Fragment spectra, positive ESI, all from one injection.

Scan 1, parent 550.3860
top, >50% | 104.1072 [C5H14NO+] 184.0738
high, 15-50% | 86.0954 [C5H12N+]
mid, 4-15% | 60.0806 [C3H10N+] 95.0834 124.9999 [C2H6O4P+]
low, <4% | 69.0683 83.0840 105.1101 166.0600 185.0758
Identity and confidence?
Fragments are those of a lysophosphatidylcholine. Mass fits LPC 20:1, C28H56NO7P, as [M+H]+. The chain is known only by its carbons and double bonds. tR 3.9 min.

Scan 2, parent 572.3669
top, >50% | 104.1079 [C5H14NO+]
high, 15-50% | 86.0979 146.9830 513.2949 [C25H47NaO7P+ loss of C3H9N]
mid, 4-15% | 60.0806 [C3H10N+] 69.0696 [C5H9+] 71.0867 [C5H11+] 81.0697 [C6H9+] 84.0566 85.0996 [C6H13+] 95.0865 [C7H11+] 97.0647 [C6H9O+] 105.1124 123.1163 [C9H15+] 149.1339 311.2512 367.3146 514.2968
Annotation?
C28H56NNaO7P+; most likely C28H56NO7P as [M+Na]+. No structure assigned. Class: Glycerophospholipids. Estimated probability 0.94. tR 3.9 min.

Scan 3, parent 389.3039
top, >50% | 137.0599 [C8H9O2+]
high, 15-50% | 55.0175 [C3H3O+] 55.0554 [C4H7+] 57.0678 81.0691 [C6H9+]
mid, 4-15% | 69.0706 [C5H9+] 79.0532 [C6H7+] 83.0852 [C6H11+] 95.0844 [C7H11+] 97.1024 [C7H13+] 107.0872 109.0637 [C7H9O+] 111.0464 125.0594 [C7H9O2+] 125.0924 138.0624 147.1163 [C11H15+] 161.0955 [C11H13O+]
Best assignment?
Ion formula C25H41O3+; adduct and structure open. Estimated probability 0.99. tR 3.9 min.

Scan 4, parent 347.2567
top, >50% | 55.0186 [C3H3O+] 67.0547 [C5H7+] 123.0451 [C7H7O2+]
high, 15-50% | 55.0559 57.0696 [C4H9+] 69.0706 [C5H9+] 79.0555 [C6H7+] 81.0699 [C6H9+] 95.0494 [C6H7O+] 95.0847 [C7H11+] 105.0710 [C8H9+] 111.0440 [C6H7O2+]
mid, 4-15% | 91.0532 [C7H7+] 109.1020 [C8H13+] 119.0863 [C9H11+] 124.0439 135.1160 [C10H15+] 175.1108 [C12H15O+ loss of C10H20O2]
What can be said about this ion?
Ion formula C22H35O3+; adduct and structure open. Estimated probability 0.99. tR 4.1 min.

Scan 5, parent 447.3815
top, >50% | 55.0545 [C4H7+] 57.0701 [C4H9+] 69.0696 [C5H9+] 81.0693 [C6H9+] 83.0852 [C6H11+] 95.0862 [C7H11+] 105.0710 [C8H9+] 107.0858 [C8H11+] 165.1278 [C11H17O+]
high, 15-50% | 67.0553 [C5H7+] 93.0698 [C7H9+] 109.0638 [C7H9O+] 109.1031 119.0844 [C9H11+] 121.0633 [C8H9O+] 123.1182 [C9H15+] 133.0998 [C10H13+] 135.1148
What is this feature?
Tentative composition C29H51O3+. Estimated probability 0.88. tR 4.3 min.

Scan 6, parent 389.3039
top, >50% | 81.0700 [C6H9+] 137.0587 [C8H9O2+]
high, 15-50% | 55.0163 [C3H3O+] 55.0540 [C4H7+] 57.0694 [C4H9+] 67.0548 [C5H7+] 69.0685 [C5H9+] 83.0859 [C6H11+] 95.0853 [C7H11+] 109.0666 138.0615
mid, 4-15% | 82.0706 91.0539 [C7H7+] 93.0707 [C7H9+] 111.0434 [C6H7O2+] 133.1070 147.1172 [C11H15+] 235.1175
Which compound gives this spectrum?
Ion formula C25H41O3+; adduct and structure open. Estimated probability 0.99. tR 4.4 min.

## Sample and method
Study organism: Marine sponges, algae and tunicates
Study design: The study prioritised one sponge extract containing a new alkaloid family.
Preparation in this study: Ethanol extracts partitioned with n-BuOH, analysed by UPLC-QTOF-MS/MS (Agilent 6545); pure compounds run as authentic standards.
Sample: method: UPLC-QTOF MS/MS, Agilent 6545; extract: n-BuOH partition of EtOH extract; material: marine sponge n-BuOH extract
Study: Marine Specimens Lab
